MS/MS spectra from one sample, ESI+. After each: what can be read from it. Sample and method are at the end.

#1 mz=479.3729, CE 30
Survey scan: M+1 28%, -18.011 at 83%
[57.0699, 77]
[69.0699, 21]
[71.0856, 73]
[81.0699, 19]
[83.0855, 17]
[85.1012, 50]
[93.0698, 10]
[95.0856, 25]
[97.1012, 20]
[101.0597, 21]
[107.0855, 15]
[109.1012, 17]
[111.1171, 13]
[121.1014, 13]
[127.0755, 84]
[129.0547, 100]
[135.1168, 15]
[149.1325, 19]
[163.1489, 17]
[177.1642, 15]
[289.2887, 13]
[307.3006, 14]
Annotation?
Ion formula probably C29H51O5+. This ion alone may not settle the call. (p = 0.73). RT = 328 s

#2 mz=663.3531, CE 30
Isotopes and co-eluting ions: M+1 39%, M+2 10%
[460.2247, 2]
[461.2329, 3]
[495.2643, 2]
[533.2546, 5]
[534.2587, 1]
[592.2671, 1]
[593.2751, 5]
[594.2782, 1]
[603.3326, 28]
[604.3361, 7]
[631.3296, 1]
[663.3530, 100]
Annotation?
Unassigned. RT = 326 s

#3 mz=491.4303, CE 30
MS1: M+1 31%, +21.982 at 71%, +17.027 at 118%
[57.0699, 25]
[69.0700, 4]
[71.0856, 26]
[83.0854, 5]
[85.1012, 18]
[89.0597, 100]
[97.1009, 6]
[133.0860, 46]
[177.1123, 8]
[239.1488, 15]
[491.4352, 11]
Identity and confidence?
Assigned ions: 239.1488 C10H23O6+, 85.1012 C6H13+, 71.0856 C5H11+, 57.0699 C4H9+. Ion C28H59O6+, likely [M+H]+ of C28H58O6; structure open. (p = 0.98). RT = 335 s.
Candidates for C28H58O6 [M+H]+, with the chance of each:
- 2-[2-[2-[2-(2-octadecoxyethoxy)ethoxy]ethoxy]ethoxy]ethanol, CCCCCCCCCCCCCCCCCCOCCOCCOCCOCCOCCO (0.30)
- CCCCCCC(C)CCCCCCCCCCOCCOCCOCCOCCOCCO (in silico) (0.03)
- other (0.67)

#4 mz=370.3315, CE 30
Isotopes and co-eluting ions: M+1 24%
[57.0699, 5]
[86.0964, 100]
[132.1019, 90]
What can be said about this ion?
Peaks explained: 132.1019 C6H14NO2+, 86.0964 C5H12N+, 57.0699 C4H9+. Ion C22H44NO3+, likely [M+H]+ of C22H43NO3; structure open. (p = 1.00). RT = 330 s.
Candidates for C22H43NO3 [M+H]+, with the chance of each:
- Leu-C16:0, CCCCCCCCCCCCCCCC(=O)NC(CC(C)C)C(=O)O (0.30)
- N-Palmitoyl isoleucine, CCCCCCCCCCCCCCCC(=O)NC(C(=O)O)C(C)CC (0.09)
- other (0.61)

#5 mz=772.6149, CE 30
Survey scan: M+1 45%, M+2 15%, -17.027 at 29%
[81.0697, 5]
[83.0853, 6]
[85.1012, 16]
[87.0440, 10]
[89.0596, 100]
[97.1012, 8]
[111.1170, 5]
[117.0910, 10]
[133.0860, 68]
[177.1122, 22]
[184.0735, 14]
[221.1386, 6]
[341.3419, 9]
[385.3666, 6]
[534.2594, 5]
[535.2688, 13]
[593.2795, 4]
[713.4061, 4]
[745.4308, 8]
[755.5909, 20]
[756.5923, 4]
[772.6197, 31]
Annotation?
Fragments: 177.1122 C8H17O4+, 133.0860 C6H13O3+, 89.0596 C4H9O2+, 85.1012 C6H13+. Ion C40H86NO12+, likely [M+NH4]+ of C40H82O12; structure open. (p = 0.95). RT = 327 s.
Candidates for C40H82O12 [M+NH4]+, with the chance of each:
- CCCCCCCCCCCCCCCCCCOCCOCCOCCOCCOCCOCCOCCOCCOCCOCCOCCO (0.51)
- other (0.49)

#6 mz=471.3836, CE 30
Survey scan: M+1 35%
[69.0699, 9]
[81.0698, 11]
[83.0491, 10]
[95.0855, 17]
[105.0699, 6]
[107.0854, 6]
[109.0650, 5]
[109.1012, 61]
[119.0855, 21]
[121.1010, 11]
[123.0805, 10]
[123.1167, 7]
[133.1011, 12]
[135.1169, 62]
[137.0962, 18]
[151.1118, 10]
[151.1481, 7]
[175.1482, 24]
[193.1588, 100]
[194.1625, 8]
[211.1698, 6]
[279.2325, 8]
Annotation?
Fragment formulas: 193.1588 C13H21O+, 175.1482 C13H19+, 135.1169 C10H15+, 109.1012 C8H13+. Ion formula probably C31H51O3+. (p = 0.53). RT = 323 s

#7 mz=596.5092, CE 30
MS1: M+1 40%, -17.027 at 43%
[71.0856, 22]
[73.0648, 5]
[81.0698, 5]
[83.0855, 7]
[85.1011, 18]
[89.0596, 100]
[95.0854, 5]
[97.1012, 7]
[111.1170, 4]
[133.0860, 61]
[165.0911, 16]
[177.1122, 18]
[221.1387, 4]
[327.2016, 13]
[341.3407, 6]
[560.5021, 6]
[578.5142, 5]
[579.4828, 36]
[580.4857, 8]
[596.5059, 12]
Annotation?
Assigned ions: 579.4828 C32H67O8+, 85.1011 C6H13+, 71.0856 C5H11+. Ion C32H70NO8+, likely [M+NH4]+ of C32H66O8; structure open. Likely class: Organooxygen compounds. (p = 0.96). RT = 332 s.
Candidates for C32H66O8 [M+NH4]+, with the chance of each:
- CCCCCCCCCCCCCCCCCCOCCOCCOCCOCCOCCOCCOCCO (0.51)
- other (0.49)

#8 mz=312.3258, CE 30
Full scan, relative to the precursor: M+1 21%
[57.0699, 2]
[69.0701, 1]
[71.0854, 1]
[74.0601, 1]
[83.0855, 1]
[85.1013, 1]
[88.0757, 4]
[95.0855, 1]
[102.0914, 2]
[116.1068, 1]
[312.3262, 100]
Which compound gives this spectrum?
Main product ions: 102.0914 C5H12NO+, 88.0757 C4H10NO+. Composition C20H42NO+; not identified further. Likely class: Fatty Acyls. May be an in-source fragment. (p = 1.00). RT = 336 s

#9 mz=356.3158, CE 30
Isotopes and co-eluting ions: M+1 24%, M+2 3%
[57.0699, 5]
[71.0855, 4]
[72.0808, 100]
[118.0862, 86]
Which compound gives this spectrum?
Main product ions: 118.0862 C5H12NO2+, 72.0808 C4H10N+. Ion C21H42NO3+, likely [M+H]+ of C21H41NO3; structure open. (p = 0.99). RT = 326 s.
Candidates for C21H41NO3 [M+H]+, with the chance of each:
- N-Palmitoyl valine, CCCCCCCCCCCCCCCC(=O)NC(C(=O)O)C(C)C (0.30)
- 2-(hexadecanoylamino)pentanoic acid, CCCCCCCCCCCCCCCC(=O)NC(CCC)C(=O)O (0.04)
- other (0.66)

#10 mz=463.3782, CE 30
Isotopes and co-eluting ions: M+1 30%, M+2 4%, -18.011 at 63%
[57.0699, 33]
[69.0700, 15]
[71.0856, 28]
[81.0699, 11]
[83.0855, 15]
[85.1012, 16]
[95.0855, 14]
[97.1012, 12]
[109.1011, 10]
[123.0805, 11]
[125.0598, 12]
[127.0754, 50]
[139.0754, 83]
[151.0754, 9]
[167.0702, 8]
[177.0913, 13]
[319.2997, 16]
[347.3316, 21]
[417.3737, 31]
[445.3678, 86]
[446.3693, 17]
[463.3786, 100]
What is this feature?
Fragment formulas: 445.3678 C29H49O3+, 139.0754 C8H11O2+. Composition C29H51O4+; not identified further. (p = 0.98). RT = 326 s

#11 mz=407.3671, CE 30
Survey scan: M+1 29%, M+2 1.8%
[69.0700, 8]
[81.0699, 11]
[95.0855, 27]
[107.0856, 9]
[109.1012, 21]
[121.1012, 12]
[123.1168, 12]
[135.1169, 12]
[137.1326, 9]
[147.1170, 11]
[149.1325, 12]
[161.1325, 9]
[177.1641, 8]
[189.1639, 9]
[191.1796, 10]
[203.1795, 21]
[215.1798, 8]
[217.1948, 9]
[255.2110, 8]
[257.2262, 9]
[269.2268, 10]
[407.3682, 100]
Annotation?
Fragment formulas: 203.1795 C15H23+, 149.1325 C11H17+, 135.1169 C10H15+, 123.1168 C9H15+, 109.1012 C8H13+, 95.0855 C7H11+. Composition C30H47+; not identified further. (p = 0.96). RT = 331 s

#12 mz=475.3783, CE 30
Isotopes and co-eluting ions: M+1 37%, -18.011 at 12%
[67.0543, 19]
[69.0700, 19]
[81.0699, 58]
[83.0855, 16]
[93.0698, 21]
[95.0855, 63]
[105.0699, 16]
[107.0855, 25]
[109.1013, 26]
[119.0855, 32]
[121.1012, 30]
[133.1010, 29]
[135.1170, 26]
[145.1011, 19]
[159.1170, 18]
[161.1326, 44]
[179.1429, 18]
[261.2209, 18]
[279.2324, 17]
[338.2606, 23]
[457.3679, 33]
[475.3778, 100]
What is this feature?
Peaks explained: 457.3679 C30H49O3+, 161.1326 C12H17+, 121.1012 C9H13+, 119.0855 C9H11+, 95.0855 C7H11+, 81.0699 C6H9+. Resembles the [M+H-H2O]+ spectrum of Panaxatriol (CC1(C)CCCC(C)(C2CCC3(C)C2C(O)CC2C4(C)CCC(O)C(C)(C)C4C(O)CC23C)O1, m/z 459.3833); the precursor differs by +O. Ion formula C30H51O4+. Most simply an extra oxygen (hydroxylated or oxidized form), position undetermined. The scaffold is a hypothesis. RT = 330 s

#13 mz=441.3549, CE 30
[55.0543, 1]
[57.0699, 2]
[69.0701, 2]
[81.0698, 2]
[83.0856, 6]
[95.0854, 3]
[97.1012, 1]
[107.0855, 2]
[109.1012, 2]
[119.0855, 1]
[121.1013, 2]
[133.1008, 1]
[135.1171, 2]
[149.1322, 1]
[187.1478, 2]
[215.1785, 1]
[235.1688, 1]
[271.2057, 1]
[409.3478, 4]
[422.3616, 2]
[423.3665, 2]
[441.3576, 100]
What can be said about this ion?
Ion C24H50NaO5+, likely [M+Na]+ of C24H50O5; structure open. Likely class: Organooxygen compounds. This ion alone may not settle the call. (p = 0.91). RT = 323 s

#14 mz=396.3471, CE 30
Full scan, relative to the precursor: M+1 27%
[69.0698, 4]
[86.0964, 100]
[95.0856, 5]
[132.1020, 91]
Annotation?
Diagnostic: 86.0964 leucine/isoleucine immonium. [M+H]+ of FA 18:1 amide of leucine, C24H45NO3; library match, given at the level the spectrum supports. RT = 331 s

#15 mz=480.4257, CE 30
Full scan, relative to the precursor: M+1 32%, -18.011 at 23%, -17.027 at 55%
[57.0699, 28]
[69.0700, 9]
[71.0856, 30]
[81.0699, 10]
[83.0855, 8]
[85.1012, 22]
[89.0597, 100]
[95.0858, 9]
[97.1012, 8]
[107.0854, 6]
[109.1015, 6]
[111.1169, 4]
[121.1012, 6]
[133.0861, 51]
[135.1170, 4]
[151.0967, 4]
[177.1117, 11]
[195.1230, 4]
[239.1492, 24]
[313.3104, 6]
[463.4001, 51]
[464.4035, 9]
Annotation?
Assigned ions: 463.4001 C26H55O6+, 239.1492 C10H23O6+, 85.1012 C6H13+, 81.0699 C6H9+, 71.0856 C5H11+, 57.0699 C4H9+. Ion C26H58NO6+, likely [M+NH4]+ of C26H54O6; structure open. Likely class: Organooxygen compounds. (p = 0.96). RT = 322 s.
Candidates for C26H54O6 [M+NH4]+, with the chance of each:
- 2-[2-[2-[2-(2-hexadecoxyethoxy)ethoxy]ethoxy]ethoxy]ethanol, CCCCCCCCCCCCCCCCOCCOCCOCCOCCOCCO (0.48)
- other (0.52)

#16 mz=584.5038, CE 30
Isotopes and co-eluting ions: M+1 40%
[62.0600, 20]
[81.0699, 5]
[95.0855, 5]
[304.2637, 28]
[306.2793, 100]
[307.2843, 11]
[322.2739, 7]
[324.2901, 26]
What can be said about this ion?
Fragments: 324.2901 C20H38NO2+, 306.2793 C20H36NO+, 304.2637 C20H34NO+, 62.0600 C2H8NO+. Ion C38H66NO3+, likely [M+H]+ of C38H65NO3; structure open. (p = 0.71). RT = 332 s.
Candidates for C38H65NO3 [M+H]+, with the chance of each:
- CCC=CCC=CCC=CCCCCCCCC(=O)OCCNC(=O)CCCCCCCC=CCC=CCCCCC (in silico) (0.10)
- CCC=CCC=CCC=CCCCCCCCC(=O)N(CCO)C(=O)CCCCCCCC=CCC=CCCCCC (in silico) (0.05)
- other (0.85)

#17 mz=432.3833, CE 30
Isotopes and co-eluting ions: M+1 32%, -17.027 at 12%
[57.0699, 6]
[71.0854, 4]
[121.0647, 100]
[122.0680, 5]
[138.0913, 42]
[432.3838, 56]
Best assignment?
Fragments: 138.0913 C8H12NO+, 121.0647 C8H9O+, 71.0854 C5H11+, 57.0699 C4H9+. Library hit: Oc1ccc(CCNC(=O)CCCCCCCCCCCCCCCCCCC)cc1; C28H49NO2; [M+H]+. Chain, branch and double-bond positions are not determined. RT = 335 s

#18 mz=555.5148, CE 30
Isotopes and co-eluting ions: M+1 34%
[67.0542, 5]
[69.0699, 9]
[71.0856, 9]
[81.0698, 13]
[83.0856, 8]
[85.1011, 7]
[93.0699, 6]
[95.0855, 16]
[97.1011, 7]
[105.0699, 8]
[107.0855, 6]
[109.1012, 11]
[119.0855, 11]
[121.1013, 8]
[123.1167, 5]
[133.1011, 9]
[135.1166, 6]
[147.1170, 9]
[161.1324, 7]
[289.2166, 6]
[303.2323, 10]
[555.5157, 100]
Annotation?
Peaks explained: 303.2323 C20H31O2+, 147.1170 C11H15+, 119.0855 C9H11+, 109.1012 C8H13+, 95.0855 C7H11+, 81.0698 C6H9+. The ion is best explained as C38H67O2+. RT = 333 s

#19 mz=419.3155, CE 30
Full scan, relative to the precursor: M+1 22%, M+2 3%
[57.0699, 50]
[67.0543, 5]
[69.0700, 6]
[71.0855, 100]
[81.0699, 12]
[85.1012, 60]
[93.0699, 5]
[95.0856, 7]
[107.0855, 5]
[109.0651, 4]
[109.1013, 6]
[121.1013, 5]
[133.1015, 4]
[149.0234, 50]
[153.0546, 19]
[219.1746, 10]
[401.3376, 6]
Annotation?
Fragments: 85.1012 C6H13+, 71.0855 C5H11+. Composition C26H43O4+; not identified further. Likely class: Benzene and substituted derivatives. (p = 1.00). RT = 330 s

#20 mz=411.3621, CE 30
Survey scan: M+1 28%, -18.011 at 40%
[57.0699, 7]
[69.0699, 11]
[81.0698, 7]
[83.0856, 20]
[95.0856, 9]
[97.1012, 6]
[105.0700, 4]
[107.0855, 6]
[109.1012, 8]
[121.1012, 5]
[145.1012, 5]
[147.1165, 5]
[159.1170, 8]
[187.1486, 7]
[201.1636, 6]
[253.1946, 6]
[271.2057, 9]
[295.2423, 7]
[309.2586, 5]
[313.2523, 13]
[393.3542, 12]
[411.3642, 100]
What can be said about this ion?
Assigned ions: 313.2523 C22H33O+, 83.0856 C6H11+. Composition C29H47O+; not identified further. (p = 1.00). RT = 327 s.
Candidates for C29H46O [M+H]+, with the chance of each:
- 7-dehydroporiferasterol, CCC(C=CC(C)C1CCC2C3=CC=C4CC(O)CCC4(C)C3CCC21C)C(C)C (0.11)
- other (0.89)

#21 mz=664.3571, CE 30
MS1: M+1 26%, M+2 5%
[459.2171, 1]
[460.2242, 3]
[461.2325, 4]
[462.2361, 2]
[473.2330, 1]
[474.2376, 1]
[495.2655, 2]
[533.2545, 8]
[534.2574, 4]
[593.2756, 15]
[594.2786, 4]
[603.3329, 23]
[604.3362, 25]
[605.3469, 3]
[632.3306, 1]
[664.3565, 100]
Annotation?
Unknown. RT = 326 s

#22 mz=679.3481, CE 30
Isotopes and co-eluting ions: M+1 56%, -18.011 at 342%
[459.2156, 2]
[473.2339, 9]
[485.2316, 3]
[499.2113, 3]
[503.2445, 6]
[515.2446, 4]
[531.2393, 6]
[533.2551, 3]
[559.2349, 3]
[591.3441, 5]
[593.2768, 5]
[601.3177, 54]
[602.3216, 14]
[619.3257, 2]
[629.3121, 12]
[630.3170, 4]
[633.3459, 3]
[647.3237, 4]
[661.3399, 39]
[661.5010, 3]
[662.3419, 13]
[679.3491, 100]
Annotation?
Assigned ions: 661.3399 C40H45N4O5+, 629.3121 C39H41N4O4+, 601.3177 C38H41N4O3+. Ion C40H47N4O6+, likely [M+H]+ of C40H46N4O6; structure open. (p = 0.90). RT = 324 s

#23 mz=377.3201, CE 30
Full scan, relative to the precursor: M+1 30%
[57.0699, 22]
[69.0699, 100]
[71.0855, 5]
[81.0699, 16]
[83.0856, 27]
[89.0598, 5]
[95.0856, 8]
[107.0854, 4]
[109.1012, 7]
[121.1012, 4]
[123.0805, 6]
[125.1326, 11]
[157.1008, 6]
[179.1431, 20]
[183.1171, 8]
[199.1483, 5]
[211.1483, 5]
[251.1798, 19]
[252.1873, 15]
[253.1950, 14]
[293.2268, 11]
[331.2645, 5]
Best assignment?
Unknown. RT = 325 s

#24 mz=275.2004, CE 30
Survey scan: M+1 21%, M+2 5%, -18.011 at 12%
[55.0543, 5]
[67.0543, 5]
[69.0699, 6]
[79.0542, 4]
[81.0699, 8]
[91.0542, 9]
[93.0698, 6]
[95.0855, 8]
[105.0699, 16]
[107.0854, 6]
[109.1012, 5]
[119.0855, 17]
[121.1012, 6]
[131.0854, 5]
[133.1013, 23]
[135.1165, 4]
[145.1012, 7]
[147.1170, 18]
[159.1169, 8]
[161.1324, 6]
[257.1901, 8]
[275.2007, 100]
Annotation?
Fragments: 147.1170 C11H15+, 133.1013 C10H13+, 119.0855 C9H11+. Composition C18H27O2+; not identified further. Likely class: Fatty Acyls. May be an in-source fragment. (p = 1.00). RT = 323 s

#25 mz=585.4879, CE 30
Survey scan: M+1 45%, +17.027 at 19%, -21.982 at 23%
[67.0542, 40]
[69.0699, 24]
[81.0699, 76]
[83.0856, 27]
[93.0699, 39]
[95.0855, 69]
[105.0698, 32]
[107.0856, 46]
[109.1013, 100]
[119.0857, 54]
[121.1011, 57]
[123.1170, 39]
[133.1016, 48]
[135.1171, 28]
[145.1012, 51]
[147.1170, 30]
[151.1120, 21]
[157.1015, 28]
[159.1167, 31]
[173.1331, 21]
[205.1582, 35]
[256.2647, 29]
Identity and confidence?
Fragment formulas: 109.1013 C8H13+, 81.0699 C6H9+. Ion formula probably C38H65O4+. (p = 0.53). RT = 323 s

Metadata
Organism: Medicago sativa (alfalfa silage)
MS platform: Thermo Orbitrap Exploris 120
Material: alfalfa silage
Method: positive mode
Treatment: no inoculation (water spray control)
Sample: chromatography: Reversed phase; Phenomenex Kinetex HILIC (50 x 2.1 mm, 2.6 μm); sample source: CK Silage; factor: No inoculation
Study: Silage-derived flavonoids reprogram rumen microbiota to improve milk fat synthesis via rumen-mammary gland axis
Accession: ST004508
